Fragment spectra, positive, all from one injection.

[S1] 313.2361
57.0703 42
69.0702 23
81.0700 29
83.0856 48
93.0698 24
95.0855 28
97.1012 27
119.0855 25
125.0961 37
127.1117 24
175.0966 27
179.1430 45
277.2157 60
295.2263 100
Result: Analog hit: FA 18:2;O3 | [M+H-H2O]+ | delta +2.0157 | +H2. That gives C18H33O4+. The formula is firmer than the structure. Elutes at 337 s.
Assigned peaks: m/z 57.0703 C4H9+ | m/z 69.0702 C5H9+ | m/z 81.0700 C6H9+ | m/z 83.0856 C6H11+ | m/z 93.0698 C7H9+ | m/z 95.0855 C7H11+ | m/z 97.1012 C7H13+ | m/z 119.0855 C9H11+ | m/z 125.0961 C8H13O+ | m/z 127.1117 C8H15O+ | m/z 179.1430 C12H19O+ | m/z 277.2157 C18H29O2+ (loss of 2 H2O) | m/z 295.2263 C18H31O3+ (loss of H2O)

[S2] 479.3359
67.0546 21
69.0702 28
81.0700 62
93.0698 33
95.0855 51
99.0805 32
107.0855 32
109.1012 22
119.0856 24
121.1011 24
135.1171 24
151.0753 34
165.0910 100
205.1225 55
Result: Ion C28H47O6+, likely [M+H]+ of C28H46O6; structure open. (p = 0.79). Elutes at 348 s.
Assigned peaks: m/z 67.0546 C5H7+ | m/z 69.0702 C5H9+ | m/z 81.0700 C6H9+ | m/z 93.0698 C7H9+ | m/z 95.0855 C7H11+ | m/z 99.0805 C6H11O+ | m/z 107.0855 C8H11+ | m/z 109.1012 C8H13+ | m/z 119.0856 C9H11+ | m/z 121.1011 C9H13+ | m/z 135.1171 C10H15+ | m/z 151.0753 C9H11O2+ | m/z 165.0910 C10H13O2+ | m/z 205.1225 C13H17O2+

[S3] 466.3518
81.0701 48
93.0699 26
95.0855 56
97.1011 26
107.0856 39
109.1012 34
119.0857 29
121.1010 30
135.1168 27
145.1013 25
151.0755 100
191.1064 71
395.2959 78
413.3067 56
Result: Ion C27H48NO5+, likely [M+NH4]+ of C27H44O5; structure open. (p = 0.96). Elutes at 329 s.
Assigned peaks: m/z 81.0701 C6H9+ | m/z 93.0699 C7H9+ | m/z 95.0855 C7H11+ | m/z 97.1011 C7H13+ | m/z 107.0856 C8H11+ | m/z 109.1012 C8H13+ | m/z 119.0857 C9H11+ | m/z 121.1010 C9H13+ | m/z 135.1168 C10H15+ | m/z 145.1013 C11H13+ | m/z 151.0755 C9H11O2+ | m/z 191.1064 C12H15O2+ | m/z 395.2959 C27H39O2+ (loss of H9NO3) | m/z 413.3067 C27H41O3+ (loss of 2 H2O + NH3)

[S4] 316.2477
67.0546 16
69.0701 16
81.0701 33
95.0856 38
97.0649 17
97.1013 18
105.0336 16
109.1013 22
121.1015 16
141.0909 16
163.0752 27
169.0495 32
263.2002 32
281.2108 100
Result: Composition C17H34NO4+; not identified further. (p = 1.00). Elutes at 338 s.
Assigned peaks: m/z 67.0546 C5H7+ | m/z 69.0701 C5H9+ | m/z 81.0701 C6H9+ | m/z 95.0856 C7H11+ | m/z 97.0649 C6H9O+ | m/z 97.1013 C7H13+ | m/z 105.0336 C7H5O+ | m/z 109.1013 C8H13+ | m/z 121.1015 C9H13+ | m/z 141.0909 C8H13O2+ | m/z 163.0752 C10H11O2+ | m/z 263.2002 C17H27O2+ (loss of 2 H2O + NH3) | m/z 281.2108 C17H29O3+ (loss of H2O + NH3)

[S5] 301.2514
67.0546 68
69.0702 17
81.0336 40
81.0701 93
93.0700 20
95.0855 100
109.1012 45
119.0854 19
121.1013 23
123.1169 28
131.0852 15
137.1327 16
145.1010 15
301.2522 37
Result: Composition C21H33O+; not identified further. (p = 0.99). Elutes at 352 s.
Assigned peaks: m/z 67.0546 C5H7+ | m/z 69.0702 C5H9+ | m/z 81.0336 C5H5O+ | m/z 81.0701 C6H9+ | m/z 93.0700 C7H9+ | m/z 95.0855 C7H11+ | m/z 109.1012 C8H13+ | m/z 119.0854 C9H11+ | m/z 121.1013 C9H13+ | m/z 123.1169 C9H15+ | m/z 131.0852 C10H11+ | m/z 137.1327 C10H17+ | m/z 145.1010 C11H13+ | m/z 301.2522 C21H33O+ precursor

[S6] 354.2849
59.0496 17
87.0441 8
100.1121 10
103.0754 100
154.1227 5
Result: Ion C17H40NO6+, likely [M+NH4]+ of C17H36O6; structure open. Class: Organooxygen compounds. (p = 0.92). Elutes at 335 s.
Assigned peaks: m/z 59.0496 C3H7O+ | m/z 87.0441 C4H7O2+ | m/z 103.0754 C5H11O2+ | m/z 154.1227 C9H16NO+
Possible structures for C17H36O6 [M+NH4]+ (probability): CCCCOCCOCCOCOCCOCCOCCCC 0.30 | none of these 0.70

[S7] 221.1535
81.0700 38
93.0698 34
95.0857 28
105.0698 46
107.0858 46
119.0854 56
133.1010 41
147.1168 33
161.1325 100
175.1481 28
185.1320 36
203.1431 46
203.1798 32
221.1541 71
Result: Composition C14H21O2+; not identified further. (p = 1.00). Elutes at 341 s.
Assigned peaks: m/z 81.0700 C6H9+ | m/z 93.0698 C7H9+ | m/z 95.0857 C7H11+ | m/z 105.0698 C8H9+ | m/z 107.0858 C8H11+ | m/z 119.0854 C9H11+ | m/z 133.1010 C10H13+ (loss of C4H8O2) | m/z 147.1168 C11H15+ (loss of C3H6O2) | m/z 161.1325 C12H17+ (loss of C2H4O2) | m/z 175.1481 C13H19+ (loss of CH2O2) | m/z 185.1320 C14H17+ (loss of 2 H2O) | m/z 203.1431 C14H19O+ (loss of H2O) | m/z 221.1541 C14H21O2+ precursor

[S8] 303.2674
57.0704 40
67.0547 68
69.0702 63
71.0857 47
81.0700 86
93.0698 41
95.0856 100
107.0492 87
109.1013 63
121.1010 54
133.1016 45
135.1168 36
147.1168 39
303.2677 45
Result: Composition C21H35O+; not identified further. (p = 1.00). Elutes at 340 s.
Assigned peaks: m/z 57.0704 C4H9+ | m/z 67.0547 C5H7+ | m/z 69.0702 C5H9+ | m/z 71.0857 C5H11+ | m/z 81.0700 C6H9+ | m/z 93.0698 C7H9+ | m/z 95.0856 C7H11+ | m/z 107.0492 C7H7O+ | m/z 109.1013 C8H13+ | m/z 121.1010 C9H13+ | m/z 133.1016 C10H13+ | m/z 135.1168 C10H15+ | m/z 147.1168 C11H15+ | m/z 303.2677 C21H35O+ precursor

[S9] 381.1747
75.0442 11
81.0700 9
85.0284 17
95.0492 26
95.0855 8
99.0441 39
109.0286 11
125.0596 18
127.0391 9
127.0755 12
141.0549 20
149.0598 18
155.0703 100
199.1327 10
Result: Composition C16H29O10+; not identified further. (p = 0.98). Elutes at 350 s.
Assigned peaks: m/z 75.0442 C3H7O2+ | m/z 81.0700 C6H9+ | m/z 85.0284 C4H5O2+ | m/z 95.0492 C6H7O+ | m/z 95.0855 C7H11+ | m/z 99.0441 C5H7O2+ | m/z 109.0286 C6H5O2+ | m/z 125.0596 C7H9O2+ | m/z 127.0391 C6H7O3+ | m/z 127.0755 C7H11O2+ | m/z 141.0549 C7H9O3+ | m/z 149.0598 C9H9O2+ | m/z 155.0703 C8H11O3+ | m/z 199.1327 C11H19O3+
Possible structures for C16H30O11 [M+H-H2O]+ (probability): COCC1OC(OC2C(COC)OC(O)C(OC)C2O)C(OC)C(O)C1O 0.30 | COCC1OC(OC2C(COC)OC(O)C(O)C2OC)C(O)C(OC)C1O 0.12 | none of these 0.58

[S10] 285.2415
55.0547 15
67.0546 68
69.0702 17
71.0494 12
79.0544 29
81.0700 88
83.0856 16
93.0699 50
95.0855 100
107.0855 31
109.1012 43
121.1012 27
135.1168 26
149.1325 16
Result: Composition C17H33O3+; not identified further. (p = 0.99). Elutes at 332 s.
Assigned peaks: m/z 55.0547 C4H7+ | m/z 67.0546 C5H7+ | m/z 69.0702 C5H9+ | m/z 71.0494 C4H7O+ | m/z 79.0544 C6H7+ | m/z 81.0700 C6H9+ | m/z 83.0856 C6H11+ | m/z 93.0699 C7H9+ | m/z 95.0855 C7H11+ | m/z 107.0855 C8H11+ | m/z 109.1012 C8H13+ | m/z 121.1012 C9H13+ | m/z 135.1168 C10H15+ | m/z 149.1325 C11H17+

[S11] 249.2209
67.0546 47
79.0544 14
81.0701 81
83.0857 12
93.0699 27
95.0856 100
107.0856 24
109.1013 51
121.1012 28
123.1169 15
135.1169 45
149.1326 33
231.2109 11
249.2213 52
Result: Composition C17H29O+; not identified further. (p = 1.00). Elutes at 332 s.
Assigned peaks: m/z 67.0546 C5H7+ | m/z 79.0544 C6H7+ | m/z 81.0701 C6H9+ | m/z 83.0857 C6H11+ | m/z 93.0699 C7H9+ | m/z 95.0856 C7H11+ | m/z 107.0856 C8H11+ | m/z 109.1013 C8H13+ | m/z 121.1012 C9H13+ | m/z 123.1169 C9H15+ | m/z 135.1169 C10H15+ | m/z 149.1326 C11H17+ | m/z 231.2109 C17H27+ (loss of H2O) | m/z 249.2213 C17H29O+ precursor

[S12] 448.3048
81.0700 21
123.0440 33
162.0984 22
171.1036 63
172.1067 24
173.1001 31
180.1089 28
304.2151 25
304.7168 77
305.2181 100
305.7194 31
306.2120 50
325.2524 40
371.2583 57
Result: Composition C26H42NO5+; not identified further. (p = 0.99). Elutes at 330 s.
Assigned peaks: m/z 81.0700 C6H9+ | m/z 123.0440 C7H7O2+ | m/z 171.1036 C12H13N+• | m/z 325.2524 C23H33O+ | m/z 371.2583 C24H35O3+ (loss of C2H7NO2)

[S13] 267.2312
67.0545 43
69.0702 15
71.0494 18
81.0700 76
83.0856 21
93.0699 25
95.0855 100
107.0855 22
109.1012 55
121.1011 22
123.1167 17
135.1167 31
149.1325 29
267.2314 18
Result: Composition C17H31O2+; not identified further. (p = 1.00). Elutes at 329 s.
Assigned peaks: m/z 67.0545 C5H7+ | m/z 69.0702 C5H9+ | m/z 71.0494 C4H7O+ | m/z 81.0700 C6H9+ | m/z 83.0856 C6H11+ | m/z 93.0699 C7H9+ | m/z 95.0855 C7H11+ | m/z 107.0855 C8H11+ | m/z 109.1012 C8H13+ | m/z 121.1011 C9H13+ | m/z 123.1167 C9H15+ | m/z 135.1167 C10H15+ | m/z 149.1325 C11H17+ | m/z 267.2314 C17H31O2+ precursor

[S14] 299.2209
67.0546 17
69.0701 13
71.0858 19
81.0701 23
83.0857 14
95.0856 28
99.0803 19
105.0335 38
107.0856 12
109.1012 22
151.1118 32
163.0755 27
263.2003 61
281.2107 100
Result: Ion C17H31O4+, likely [M+H]+ of C17H30O4; structure open. (p = 0.86). Elutes at 337 s.
Assigned peaks: m/z 67.0546 C5H7+ | m/z 69.0701 C5H9+ | m/z 71.0858 C5H11+ | m/z 81.0701 C6H9+ | m/z 83.0857 C6H11+ | m/z 95.0856 C7H11+ | m/z 99.0803 C6H11O+ | m/z 105.0335 C7H5O+ | m/z 107.0856 C8H11+ | m/z 109.1012 C8H13+ | m/z 151.1118 C10H15O+ | m/z 163.0755 C10H11O2+ | m/z 263.2003 C17H27O2+ (loss of 2 H2O) | m/z 281.2107 C17H29O3+ (loss of H2O)

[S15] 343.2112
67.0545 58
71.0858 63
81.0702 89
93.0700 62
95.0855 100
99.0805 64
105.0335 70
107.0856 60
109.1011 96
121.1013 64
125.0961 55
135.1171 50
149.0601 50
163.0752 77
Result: Ion C18H31O6+, likely [M+H]+ of C18H30O6; structure open. (p = 0.79). Elutes at 337 s.
Assigned peaks: m/z 67.0545 C5H7+ | m/z 71.0858 C5H11+ | m/z 81.0702 C6H9+ | m/z 93.0700 C7H9+ | m/z 95.0855 C7H11+ | m/z 99.0805 C6H11O+ | m/z 105.0335 C7H5O+ | m/z 107.0856 C8H11+ | m/z 109.1011 C8H13+ | m/z 121.1013 C9H13+ | m/z 125.0961 C8H13O+ | m/z 135.1171 C10H15+ | m/z 149.0601 C9H9O2+ | m/z 163.0752 C10H11O2+

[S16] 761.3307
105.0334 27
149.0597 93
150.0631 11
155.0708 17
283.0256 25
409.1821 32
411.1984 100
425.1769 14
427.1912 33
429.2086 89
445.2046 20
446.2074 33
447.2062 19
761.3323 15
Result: Not annotated. Elutes at 344 s.

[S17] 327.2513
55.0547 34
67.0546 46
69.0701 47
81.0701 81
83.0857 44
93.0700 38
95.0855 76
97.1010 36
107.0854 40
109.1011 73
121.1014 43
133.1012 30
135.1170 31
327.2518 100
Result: Composition C19H35O4+; not identified further. (p = 1.00). Elutes at 353 s.
Assigned peaks: m/z 55.0547 C4H7+ | m/z 67.0546 C5H7+ | m/z 69.0701 C5H9+ | m/z 81.0701 C6H9+ | m/z 83.0857 C6H11+ | m/z 93.0700 C7H9+ | m/z 95.0855 C7H11+ | m/z 97.1010 C7H13+ | m/z 107.0854 C8H11+ | m/z 109.1011 C8H13+ | m/z 121.1014 C9H13+ | m/z 133.1012 C10H13+ | m/z 135.1170 C10H15+ | m/z 327.2518 C19H35O4+ precursor

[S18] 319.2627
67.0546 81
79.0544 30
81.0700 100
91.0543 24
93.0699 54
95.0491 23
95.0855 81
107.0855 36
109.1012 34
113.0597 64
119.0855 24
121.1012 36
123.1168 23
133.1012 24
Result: Composition C21H35O2+; not identified further. (p = 1.00). Elutes at 347 s.
Assigned peaks: m/z 67.0546 C5H7+ | m/z 79.0544 C6H7+ | m/z 81.0700 C6H9+ | m/z 91.0543 C7H7+ | m/z 93.0699 C7H9+ | m/z 95.0491 C6H7O+ | m/z 95.0855 C7H11+ | m/z 107.0855 C8H11+ | m/z 109.1012 C8H13+ | m/z 113.0597 C6H9O2+ | m/z 119.0855 C9H11+ | m/z 121.1012 C9H13+ | m/z 123.1168 C9H15+ | m/z 133.1012 C10H13+

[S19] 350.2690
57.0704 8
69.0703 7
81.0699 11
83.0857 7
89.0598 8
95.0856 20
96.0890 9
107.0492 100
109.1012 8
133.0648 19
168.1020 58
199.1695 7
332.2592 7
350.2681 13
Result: Ion C21H36NO3+, likely [M+H]+ of C21H35NO3; structure open. (p = 0.95). Elutes at 353 s.
Assigned peaks: m/z 57.0704 C4H9+ | m/z 69.0703 C5H9+ | m/z 81.0699 C6H9+ | m/z 83.0857 C6H11+ | m/z 95.0856 C7H11+ | m/z 107.0492 C7H7O+ | m/z 109.1012 C8H13+ | m/z 133.0648 C9H9O+ | m/z 168.1020 C9H14NO2+ | m/z 199.1695 C12H23O2+ | m/z 332.2592 C21H34NO2+ (loss of H2O) | m/z 350.2681 C21H36NO3+ precursor
Possible structures for C21H35NO3 [M+H]+ (probability): CCCCCCCCCCCC(=O)NC(CO)Cc1ccc(O)cc1 (in silico) 0.23 | none of these 0.77

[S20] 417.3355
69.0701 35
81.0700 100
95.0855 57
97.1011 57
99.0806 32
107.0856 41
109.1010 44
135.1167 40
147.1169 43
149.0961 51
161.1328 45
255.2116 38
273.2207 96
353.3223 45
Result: Composition C27H45O3+; not identified further. (p = 1.00). Elutes at 350 s.
Assigned peaks: m/z 69.0701 C5H9+ | m/z 81.0700 C6H9+ | m/z 95.0855 C7H11+ | m/z 97.1011 C7H13+ | m/z 99.0806 C6H11O+ | m/z 107.0856 C8H11+ | m/z 109.1010 C8H13+ | m/z 135.1167 C10H15+ | m/z 147.1169 C11H15+ | m/z 149.0961 C10H13O+ | m/z 161.1328 C12H17+ | m/z 255.2116 C19H27+ | m/z 273.2207 C19H29O+ | m/z 353.3223 C26H41+ (loss of CH2O2 + H2O)

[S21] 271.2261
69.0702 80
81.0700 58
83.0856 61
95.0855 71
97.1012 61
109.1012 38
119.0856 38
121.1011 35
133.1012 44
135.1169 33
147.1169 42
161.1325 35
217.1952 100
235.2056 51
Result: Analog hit: 16-hydroxypalmitic acid | O=C(O)CCCCCCCCCCCCCCCO | [M+H]+ | delta -2.0157 | -H2. Ion C16H31O3+, neutral C16H30O3. Probably two fewer hydrogens (one more ring or double bond); the site is not known. Treat the relationship as a lead only. Elutes at 350 s.
Assigned peaks: m/z 69.0702 C5H9+ | m/z 81.0700 C6H9+ | m/z 83.0856 C6H11+ | m/z 95.0855 C7H11+ | m/z 97.1012 C7H13+ | m/z 109.1012 C8H13+ | m/z 119.0856 C9H11+ | m/z 121.1011 C9H13+ | m/z 133.1012 C10H13+ | m/z 135.1169 C10H15+ | m/z 147.1169 C11H15+ | m/z 217.1952 C16H25+ (loss of 3 H2O) | m/z 235.2056 C16H27O+ (loss of 2 H2O)

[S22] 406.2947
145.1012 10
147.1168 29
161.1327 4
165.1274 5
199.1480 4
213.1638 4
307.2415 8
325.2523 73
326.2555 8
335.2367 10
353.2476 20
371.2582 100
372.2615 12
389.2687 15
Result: Composition C24H40NO4+; not identified further. Class: Steroids and steroid derivatives. (p = 1.00). Elutes at 329 s.
Assigned peaks: m/z 145.1012 C11H13+ | m/z 147.1168 C11H15+ | m/z 161.1327 C12H17+ | m/z 165.1274 C11H17O+ | m/z 199.1480 C15H19+ | m/z 213.1638 C16H21+ | m/z 307.2415 C23H31+ (loss of CH9NO4) | m/z 325.2523 C23H33O+ (loss of CH7NO3) | m/z 335.2367 C24H31O+ (loss of H9NO3) | m/z 353.2476 C24H33O2+ (loss of 2 H2O + NH3) | m/z 371.2582 C24H35O3+ (loss of H2O + NH3) | m/z 389.2687 C24H37O4+ (loss of NH3)

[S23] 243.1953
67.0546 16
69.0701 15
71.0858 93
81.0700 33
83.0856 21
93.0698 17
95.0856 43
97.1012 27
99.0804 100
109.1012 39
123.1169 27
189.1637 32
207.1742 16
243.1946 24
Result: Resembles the [M+H]+ spectrum of FA 18:2;O (m/z 297.2424); the precursor differs by -C4H6. Likely C14H26O3, observed as [M+H]+. The formula is firmer than the structure. Elutes at 339 s.
Assigned peaks: m/z 67.0546 C5H7+ | m/z 69.0701 C5H9+ | m/z 71.0858 C5H11+ | m/z 81.0700 C6H9+ | m/z 83.0856 C6H11+ | m/z 93.0698 C7H9+ | m/z 95.0856 C7H11+ | m/z 97.1012 C7H13+ | m/z 99.0804 C6H11O+ | m/z 109.1012 C8H13+ | m/z 123.1169 C9H15+ | m/z 189.1637 C14H21+ (loss of 3 H2O) | m/z 207.1742 C14H23O+ (loss of 2 H2O) | m/z 243.1946 C14H27O3+ precursor

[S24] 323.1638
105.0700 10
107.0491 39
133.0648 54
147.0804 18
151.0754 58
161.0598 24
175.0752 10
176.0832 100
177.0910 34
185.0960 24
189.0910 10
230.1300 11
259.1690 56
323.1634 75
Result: The ion is best explained as C21H23O3+. Elutes at 337 s.
Assigned peaks: m/z 105.0700 C8H9+ | m/z 107.0491 C7H7O+ | m/z 133.0648 C9H9O+ | m/z 147.0804 C10H11O+ | m/z 151.0754 C9H11O2+ | m/z 161.0598 C10H9O2+ | m/z 175.0752 C11H11O2+ | m/z 176.0832 C11H12O2+• | m/z 177.0910 C11H13O2+ | m/z 185.0960 C13H13O+ | m/z 189.0910 C12H13O2+ | m/z 230.1300 C15H18O2+• | m/z 323.1634 C21H23O3+ precursor

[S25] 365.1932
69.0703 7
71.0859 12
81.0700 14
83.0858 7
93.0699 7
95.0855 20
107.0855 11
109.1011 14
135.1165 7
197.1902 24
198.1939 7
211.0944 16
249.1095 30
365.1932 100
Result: Ion C18H30NaO6+, likely [M+Na]+ of C18H30O6; structure open. (p = 0.95). Elutes at 336 s.
Assigned peaks: m/z 69.0703 C5H9+ | m/z 71.0859 C5H11+ | m/z 81.0700 C6H9+ | m/z 83.0858 C6H11+ | m/z 93.0699 C7H9+ | m/z 95.0855 C7H11+ | m/z 107.0855 C8H11+ | m/z 109.1011 C8H13+ | m/z 135.1165 C10H15+ | m/z 197.1902 C13H25O+ | m/z 211.0944 C9H16NaO4+ | m/z 249.1095 C12H18NaO4+ | m/z 365.1932 C18H30NaO6+ precursor

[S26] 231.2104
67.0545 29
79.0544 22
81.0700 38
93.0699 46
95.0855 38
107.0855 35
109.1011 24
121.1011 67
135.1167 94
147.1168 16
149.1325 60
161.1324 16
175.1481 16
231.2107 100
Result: Composition C17H27+; not identified further. (p = 1.00). Elutes at 330 s.
Assigned peaks: m/z 67.0545 C5H7+ | m/z 79.0544 C6H7+ | m/z 81.0700 C6H9+ | m/z 93.0699 C7H9+ | m/z 95.0855 C7H11+ | m/z 107.0855 C8H11+ | m/z 109.1011 C8H13+ | m/z 121.1011 C9H13+ | m/z 135.1167 C10H15+ (loss of C7H12) | m/z 147.1168 C11H15+ (loss of C6H12) | m/z 149.1325 C11H17+ (loss of C6H10) | m/z 161.1324 C12H17+ (loss of C5H10) | m/z 175.1481 C13H19+ (loss of C4H8) | m/z 231.2107 C17H27+ precursor
Possible structures for C17H28O [M+H-H2O]+ (probability): OC1(C2CCC3CCCCC3C2)C2CCCCC21 0.05 | 8-(cyclohepten-1-yl)spiro[4.5]decan-8-ol, OC1(C2=CCCCCC2)CCC2(CCCC2)CC1 0.05 | di(cycloocten-1-yl)methanol, OC(C1=CCCCCCC1)C1=CCCCCCC1 0.04 | none of these 0.86

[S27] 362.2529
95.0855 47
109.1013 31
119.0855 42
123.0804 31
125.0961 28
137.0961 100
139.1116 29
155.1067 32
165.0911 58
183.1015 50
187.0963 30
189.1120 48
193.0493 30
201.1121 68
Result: Ion C18H36NO6+, likely [M+NH4]+ of C18H32O6; structure open. Class: Fatty Acyls. (p = 0.98). Elutes at 341 s.
Assigned peaks: m/z 95.0855 C7H11+ | m/z 109.1013 C8H13+ | m/z 119.0855 C9H11+ | m/z 123.0804 C8H11O+ | m/z 125.0961 C8H13O+ | m/z 137.0961 C9H13O+ | m/z 139.1116 C9H15O+ | m/z 155.1067 C9H15O2+ | m/z 165.0911 C10H13O2+ | m/z 183.1015 C10H15O3+ | m/z 187.0963 C9H15O4+ | m/z 189.1120 C9H17O4+ | m/z 201.1121 C10H17O4+

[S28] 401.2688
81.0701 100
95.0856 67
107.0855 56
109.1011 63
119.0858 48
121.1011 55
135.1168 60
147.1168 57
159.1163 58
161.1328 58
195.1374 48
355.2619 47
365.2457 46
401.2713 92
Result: Composition C25H37O4+; not identified further. (p = 0.99). Elutes at 341 s.
Assigned peaks: m/z 81.0701 C6H9+ | m/z 95.0856 C7H11+ | m/z 107.0855 C8H11+ | m/z 109.1011 C8H13+ | m/z 119.0858 C9H11+ | m/z 121.1011 C9H13+ | m/z 135.1168 C10H15+ | m/z 147.1168 C11H15+ | m/z 159.1163 C12H15+ | m/z 161.1328 C12H17+ | m/z 195.1374 C12H19O2+ | m/z 355.2619 C24H35O2+ (loss of CH2O2) | m/z 365.2457 C25H33O2+ (loss of 2 H2O) | m/z 401.2713 C25H37O4+ precursor

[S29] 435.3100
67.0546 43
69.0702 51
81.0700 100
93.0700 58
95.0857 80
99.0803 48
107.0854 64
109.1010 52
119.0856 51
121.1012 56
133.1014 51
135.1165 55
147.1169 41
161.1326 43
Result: Composition C26H43O5+; not identified further. (p = 0.99). Elutes at 340 s.
Assigned peaks: m/z 67.0546 C5H7+ | m/z 69.0702 C5H9+ | m/z 81.0700 C6H9+ | m/z 93.0700 C7H9+ | m/z 95.0857 C7H11+ | m/z 99.0803 C6H11O+ | m/z 107.0854 C8H11+ | m/z 109.1010 C8H13+ | m/z 119.0856 C9H11+ | m/z 121.1012 C9H13+ | m/z 133.1014 C10H13+ | m/z 135.1165 C10H15+ | m/z 147.1169 C11H15+ | m/z 161.1326 C12H17+

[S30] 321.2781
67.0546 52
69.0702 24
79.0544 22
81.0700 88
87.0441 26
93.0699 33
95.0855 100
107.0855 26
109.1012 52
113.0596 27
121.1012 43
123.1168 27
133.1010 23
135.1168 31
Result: Composition C21H37O2+; not identified further. (p = 1.00). Elutes at 338 s.
Assigned peaks: m/z 67.0546 C5H7+ | m/z 69.0702 C5H9+ | m/z 79.0544 C6H7+ | m/z 81.0700 C6H9+ | m/z 87.0441 C4H7O2+ | m/z 93.0699 C7H9+ | m/z 95.0855 C7H11+ | m/z 107.0855 C8H11+ | m/z 109.1012 C8H13+ | m/z 113.0596 C6H9O2+ | m/z 121.1012 C9H13+ | m/z 123.1168 C9H15+ | m/z 133.1010 C10H13+ | m/z 135.1168 C10H15+

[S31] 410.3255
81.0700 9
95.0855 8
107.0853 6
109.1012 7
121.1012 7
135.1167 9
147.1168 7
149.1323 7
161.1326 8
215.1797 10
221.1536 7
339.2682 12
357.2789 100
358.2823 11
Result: Level 2: ChenoDeoxyCholic acid | C24H40O4 | [M+NH4]+ | CC(CCC(=O)O)C1CCC2C3C(O)CC4CC(O)CCC4(C)C3CCC12C Ambiguous: Deoxycholic acid (CC(CCC(=O)O)C1CCC2C3CCC4CC(O)CCC4(C)C3CC(O)C12C) fits too. (Steroids and steroid derivatives). Elutes at 343 s.
Assigned peaks: m/z 81.0700 C6H9+ | m/z 95.0855 C7H11+ | m/z 107.0853 C8H11+ | m/z 109.1012 C8H13+ | m/z 121.1012 C9H13+ | m/z 135.1167 C10H15+ | m/z 147.1168 C11H15+ | m/z 149.1323 C11H17+ | m/z 161.1326 C12H17+ | m/z 215.1797 C16H23+ | m/z 221.1536 C14H21O2+ | m/z 339.2682 C24H35O+ (loss of H9NO3) | m/z 357.2789 C24H37O2+ (loss of 2 H2O + NH3)

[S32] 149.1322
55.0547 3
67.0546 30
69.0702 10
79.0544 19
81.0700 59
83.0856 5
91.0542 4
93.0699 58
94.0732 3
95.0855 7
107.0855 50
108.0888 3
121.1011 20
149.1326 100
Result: Composition C11H17+; not identified further. (p = 1.00). Elutes at 330 s.
Assigned peaks: m/z 55.0547 C4H7+ (loss of C7H10) | m/z 67.0546 C5H7+ (loss of C6H10) | m/z 69.0702 C5H9+ (loss of C6H8) | m/z 79.0544 C6H7+ (loss of C5H10) | m/z 81.0700 C6H9+ (loss of C5H8) | m/z 83.0856 C6H11+ (loss of C5H6) | m/z 91.0542 C7H7+ (loss of C4H10) | m/z 93.0699 C7H9+ (loss of C4H8) | m/z 95.0855 C7H11+ (loss of C4H6) | m/z 107.0855 C8H11+ (loss of C3H6) | m/z 121.1011 C9H13+ (loss of C2H4) | m/z 149.1326 C11H17+ precursor

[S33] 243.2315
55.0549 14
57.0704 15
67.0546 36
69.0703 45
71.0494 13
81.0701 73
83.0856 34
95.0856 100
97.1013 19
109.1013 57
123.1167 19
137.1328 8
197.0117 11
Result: Ion C15H31O2+, likely [M+H]+ of C15H30O2; structure open. (p = 0.92). Elutes at 352 s.
Assigned peaks: m/z 55.0549 C4H7+ | m/z 57.0704 C4H9+ | m/z 67.0546 C5H7+ | m/z 69.0703 C5H9+ | m/z 71.0494 C4H7O+ | m/z 81.0701 C6H9+ | m/z 83.0856 C6H11+ | m/z 95.0856 C7H11+ | m/z 97.1013 C7H13+ | m/z 109.1013 C8H13+ | m/z 123.1167 C9H15+

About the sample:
Organism: Homo sapiens
Acquired on: Q Exactive
Study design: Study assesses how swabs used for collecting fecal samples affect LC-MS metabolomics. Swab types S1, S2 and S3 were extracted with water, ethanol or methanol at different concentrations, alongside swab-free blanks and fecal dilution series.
Dose: 20 mg feces
Method: C18 RP-UHPLC Q Exactive positive
Material: feces
Dataset: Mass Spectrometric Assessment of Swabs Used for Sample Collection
